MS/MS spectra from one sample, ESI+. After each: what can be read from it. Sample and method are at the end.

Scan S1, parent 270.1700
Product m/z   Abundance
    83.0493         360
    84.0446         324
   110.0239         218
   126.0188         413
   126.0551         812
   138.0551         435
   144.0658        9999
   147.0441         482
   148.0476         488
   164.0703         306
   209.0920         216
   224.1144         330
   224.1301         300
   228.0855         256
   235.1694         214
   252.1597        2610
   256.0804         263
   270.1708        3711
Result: The ion is C14H24NO4+. Elutes at 544 s.
Peak formulas, by exact mass: m/z 126.0188 C5H4NO3+ (C9H20O lost) | m/z 126.0551 C6H8NO2+ (C8H16O2 lost) | m/z 138.0551 C7H8NO2+ (C7H16O2 lost) | m/z 144.0658 C6H10NO3+ (C8H14O lost) | m/z 147.0441 C9H7O2+ (C5H17NO2 lost) | m/z 252.1597 C14H22NO3+ (H2O lost) | m/z 270.1708 C14H24NO4+ (precursor)
Chance of each structure for C14H23NO4 [M+H]+: CCCCCCCC(=O)C1=C(O)C(CCO)NC1=O, p=34% | none of these, p=66%

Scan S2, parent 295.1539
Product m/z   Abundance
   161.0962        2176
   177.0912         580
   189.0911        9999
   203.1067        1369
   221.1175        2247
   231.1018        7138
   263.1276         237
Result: The ion is C16H23O5+. Elutes at 538 s.
Peak formulas, by exact mass: m/z 161.0962 C11H13O+ (C5H10O4 lost) | m/z 177.0912 C11H13O2+ (C5H10O3 lost) | m/z 189.0911 C12H13O2+ (C4H10O3 lost) | m/z 203.1067 C13H15O2+ (C3H8O3 lost) | m/z 221.1175 C13H17O3+ (C3H6O2 lost) | m/z 231.1018 C14H15O3+ (C2H8O2 lost)

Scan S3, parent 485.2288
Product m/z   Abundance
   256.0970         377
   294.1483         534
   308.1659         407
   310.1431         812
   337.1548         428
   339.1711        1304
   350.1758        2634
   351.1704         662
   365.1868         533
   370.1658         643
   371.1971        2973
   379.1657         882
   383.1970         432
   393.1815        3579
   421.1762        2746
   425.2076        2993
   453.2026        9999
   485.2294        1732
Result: The ion is C26H33N2O7+. Elutes at 530 s.
Peak formulas, by exact mass: m/z 294.1483 C19H20NO2+ (C7H13NO5 lost) | m/z 308.1659 C20H22NO2+ (C6H11NO5 lost) | m/z 310.1431 C19H20NO3+ (C7H13NO4 lost) | m/z 337.1548 C20H21N2O3+ (C6H12O4 lost) | m/z 339.1711 C20H23N2O3+ (C6H10O4 lost) | m/z 350.1758 C22H24NO3+ (C4H9NO4 lost) | m/z 351.1704 C21H23N2O3+ (C5H10O4 lost) | m/z 365.1868 C22H25N2O3+ (C4H8O4 lost) | m/z 370.1658 C21H24NO5+ (C5H9NO2 lost) | m/z 371.1971 C21H27N2O4+ (C5H6O3 lost) | m/z 379.1657 C22H23N2O4+ (C4H10O3 lost) | m/z 383.1970 C22H27N2O4+ (C4H6O3 lost) | m/z 393.1815 C23H25N2O4+ (C3H8O3 lost) | m/z 421.1762 C24H25N2O5+ (C2H8O2 lost) | m/z 425.2076 C24H29N2O5+ (C2H4O2 lost) | m/z 453.2026 C25H29N2O6+ (CH4O lost) | m/z 485.2294 C26H33N2O7+ (precursor)

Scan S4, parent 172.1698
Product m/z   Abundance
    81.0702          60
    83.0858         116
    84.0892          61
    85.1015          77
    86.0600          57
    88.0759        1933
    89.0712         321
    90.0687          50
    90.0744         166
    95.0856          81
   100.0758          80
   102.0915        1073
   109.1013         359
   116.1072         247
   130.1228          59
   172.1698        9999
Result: Ion C10H22NO+, likely [M+H]+ of C10H21NO; structure open. Elutes at 542 s.
Peak formulas, by exact mass: m/z 83.0858 C6H11+ (C4H11NO lost) | m/z 88.0759 C4H10NO+ (C6H12 lost) | m/z 95.0856 C7H11+ (C3H11NO lost) | m/z 100.0758 C5H10NO+ (C5H12 lost) | m/z 102.0915 C5H12NO+ (C5H10 lost) | m/z 109.1013 C8H13+ (C2H9NO lost) | m/z 116.1072 C6H14NO+ (C4H8 lost) | m/z 172.1698 C10H22NO+ (precursor)
Chance of each structure for C10H21NO [M+H]+: Decanamide, CCCCCCCCCC(N)=O, p=20% | none of these, p=80%

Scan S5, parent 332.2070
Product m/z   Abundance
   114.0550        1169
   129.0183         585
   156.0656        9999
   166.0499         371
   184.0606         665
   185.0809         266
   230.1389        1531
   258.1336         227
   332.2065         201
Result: Ion C16H30NO6+, likely [M+H]+ of C16H29NO6; structure open. Elutes at 540 s.
Peak formulas, by exact mass: m/z 114.0550 C5H8NO2+ | m/z 129.0183 C5H5O4+ | m/z 156.0656 C7H10NO3+ (C9H20O3 lost) | m/z 230.1389 C11H20NO4+ (C5H10O2 lost) | m/z 332.2065 C16H30NO6+ (precursor)

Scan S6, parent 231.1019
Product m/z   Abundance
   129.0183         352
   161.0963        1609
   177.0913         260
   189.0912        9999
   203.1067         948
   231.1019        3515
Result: The ion is C14H15O3+. Elutes at 539 s.
Peak formulas, by exact mass: m/z 161.0963 C11H13O+ (C3H2O2 lost) | m/z 189.0912 C12H13O2+ (C2H2O lost) | m/z 203.1067 C13H15O2+ (CO lost) | m/z 231.1019 C14H15O3+ (precursor)

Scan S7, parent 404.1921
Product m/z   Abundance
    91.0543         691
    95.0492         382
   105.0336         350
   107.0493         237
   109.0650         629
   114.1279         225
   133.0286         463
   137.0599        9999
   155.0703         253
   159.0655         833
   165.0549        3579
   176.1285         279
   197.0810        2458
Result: Best ion formula, uncertain: C18H30NO9+. Elutes at 528 s.
Peak formulas, by exact mass: m/z 91.0543 C7H7+ | m/z 109.0650 C7H9O+ | m/z 133.0286 C8H5O2+ | m/z 137.0599 C8H9O2+ | m/z 159.0655 C7H11O4+ | m/z 165.0549 C9H9O3+ | m/z 197.0810 C10H13O4+

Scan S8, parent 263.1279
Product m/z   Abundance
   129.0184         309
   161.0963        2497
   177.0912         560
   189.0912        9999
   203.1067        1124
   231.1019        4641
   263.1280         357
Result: The ion is C15H19O4+. Elutes at 539 s.
Peak formulas, by exact mass: m/z 161.0963 C11H13O+ (C4H6O3 lost) | m/z 177.0912 C11H13O2+ (C4H6O2 lost) | m/z 189.0912 C12H13O2+ (C3H6O2 lost) | m/z 203.1067 C13H15O2+ (C2H4O2 lost) | m/z 231.1019 C14H15O3+ (CH4O lost) | m/z 263.1280 C15H19O4+ (precursor)

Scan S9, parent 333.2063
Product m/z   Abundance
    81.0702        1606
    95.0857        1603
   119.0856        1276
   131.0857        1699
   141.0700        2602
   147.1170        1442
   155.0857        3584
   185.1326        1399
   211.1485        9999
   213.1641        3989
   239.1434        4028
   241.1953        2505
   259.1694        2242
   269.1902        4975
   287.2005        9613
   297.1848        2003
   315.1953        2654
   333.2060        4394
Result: Ion C20H29O4+, likely [M+H]+ of C20H28O4; structure open. Elutes at 543 s.
Peak formulas, by exact mass: m/z 81.0702 C6H9+ | m/z 95.0857 C7H11+ | m/z 119.0856 C9H11+ | m/z 131.0857 C10H11+ | m/z 141.0700 C11H9+ (C9H20O4 lost) | m/z 147.1170 C11H15+ (C9H14O4 lost) | m/z 155.0857 C12H11+ (C8H18O4 lost) | m/z 185.1326 C14H17+ (C6H12O4 lost) | m/z 211.1485 C16H19+ (C4H10O4 lost) | m/z 213.1641 C16H21+ (C4H8O4 lost) | m/z 239.1434 C17H19O+ (C3H10O3 lost) | m/z 241.1953 C18H25+ (C2H4O4 lost) | m/z 259.1694 C17H23O2+ (C3H6O2 lost) | m/z 269.1902 C19H25O+ (CH2O2 + H2O lost) | m/z 287.2005 C19H27O2+ (CH2O2 lost) | m/z 297.1848 C20H25O2+ (2 H2O lost) | m/z 315.1953 C20H27O3+ (H2O lost) | m/z 333.2060 C20H29O4+ (precursor)

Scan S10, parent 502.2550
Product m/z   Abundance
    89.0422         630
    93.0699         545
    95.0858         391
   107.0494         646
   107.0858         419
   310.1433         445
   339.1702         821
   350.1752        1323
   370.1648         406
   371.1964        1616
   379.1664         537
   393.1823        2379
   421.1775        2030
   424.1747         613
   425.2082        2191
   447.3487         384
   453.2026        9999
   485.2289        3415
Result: Ion C26H36N3O7+, likely [M+NH4]+ of C26H32N2O7; structure open. Elutes at 531 s.
Peak formulas, by exact mass: m/z 93.0699 C7H9+ | m/z 107.0494 C7H7O+ | m/z 107.0858 C8H11+ | m/z 310.1433 C19H20NO3+ (C7H16N2O4 lost) | m/z 339.1702 C20H23N2O3+ (C6H13NO4 lost) | m/z 350.1752 C22H24NO3+ (C4H12N2O4 lost) | m/z 370.1648 C21H24NO5+ (C5H12N2O2 lost) | m/z 371.1964 C21H27N2O4+ (C5H9NO3 lost) | m/z 393.1823 C23H25N2O4+ (C3H11NO3 lost) | m/z 421.1775 C24H25N2O5+ (C2H11NO2 lost) | m/z 424.1747 C24H26NO6+ (C2H10N2O lost) | m/z 425.2082 C24H29N2O5+ (C2H7NO2 lost) | m/z 453.2026 C25H29N2O6+ (CH7NO lost) | m/z 485.2289 C26H33N2O7+ (NH3 lost)

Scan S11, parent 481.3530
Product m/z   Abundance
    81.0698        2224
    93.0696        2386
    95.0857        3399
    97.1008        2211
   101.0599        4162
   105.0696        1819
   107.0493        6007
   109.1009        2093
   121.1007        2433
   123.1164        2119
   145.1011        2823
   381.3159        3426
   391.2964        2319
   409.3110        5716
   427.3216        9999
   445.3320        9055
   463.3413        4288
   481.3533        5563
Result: The ion is C28H49O6+. Class: Steroids and steroid derivatives. Elutes at 542 s.
Peak formulas, by exact mass: m/z 81.0698 C6H9+ | m/z 93.0696 C7H9+ | m/z 95.0857 C7H11+ | m/z 97.1008 C7H13+ | m/z 101.0599 C5H9O2+ | m/z 105.0696 C8H9+ | m/z 107.0493 C7H7O+ | m/z 109.1009 C8H13+ | m/z 121.1007 C9H13+ | m/z 123.1164 C9H15+ | m/z 145.1011 C11H13+ | m/z 381.3159 C27H41O+ (CH8O5 lost) | m/z 409.3110 C28H41O2+ (H8O4 lost) | m/z 427.3216 C28H43O3+ (3 H2O lost) | m/z 445.3320 C28H45O4+ (2 H2O lost) | m/z 463.3413 C28H47O5+ (H2O lost) | m/z 481.3533 C28H49O6+ (precursor)

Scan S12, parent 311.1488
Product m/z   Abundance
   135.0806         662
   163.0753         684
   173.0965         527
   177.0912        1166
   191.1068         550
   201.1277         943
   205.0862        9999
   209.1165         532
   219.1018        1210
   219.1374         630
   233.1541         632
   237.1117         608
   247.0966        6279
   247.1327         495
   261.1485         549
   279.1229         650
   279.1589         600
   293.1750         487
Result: Ion C16H23O6+, likely [M+H]+ of C16H22O6; structure open. Elutes at 529 s.
Peak formulas, by exact mass: m/z 135.0806 C9H11O+ (C7H12O5 lost) | m/z 163.0753 C10H11O2+ (C6H12O4 lost) | m/z 173.0965 C12H13O+ (C4H10O5 lost) | m/z 177.0912 C11H13O2+ (C5H10O4 lost) | m/z 191.1068 C12H15O2+ (C4H8O4 lost) | m/z 201.1277 C14H17O+ (C2H6O5 lost) | m/z 205.0862 C12H13O3+ (C4H10O3 lost) | m/z 219.1018 C13H15O3+ (C3H8O3 lost) | m/z 219.1374 C14H19O2+ (C2H4O4 lost) | m/z 233.1541 C15H21O2+ (CH2O4 lost) | m/z 237.1117 C13H17O4+ (C3H6O2 lost) | m/z 247.0966 C14H15O4+ (C2H8O2 lost) | m/z 247.1327 C15H19O3+ (CH2O2 + H2O lost) | m/z 279.1229 C15H19O5+ (CH4O lost)
Chance of each structure for C16H22O6 [M+H]+: COC(=O)CCc1oc(CCCC(C)=O)c(C)c1C(=O)OC, p=14% | trimethyl 6,7-dimethylidenecyclooctane-1,1,4-tricarboxylate, C=C1CC(C(=O)OC)CCC(C(=O)OC)(C(=O)OC)CC1=C, p=3% | none of these, p=83%

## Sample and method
Source given for the study: environmental samples
Acquired on: Q Exactive
Study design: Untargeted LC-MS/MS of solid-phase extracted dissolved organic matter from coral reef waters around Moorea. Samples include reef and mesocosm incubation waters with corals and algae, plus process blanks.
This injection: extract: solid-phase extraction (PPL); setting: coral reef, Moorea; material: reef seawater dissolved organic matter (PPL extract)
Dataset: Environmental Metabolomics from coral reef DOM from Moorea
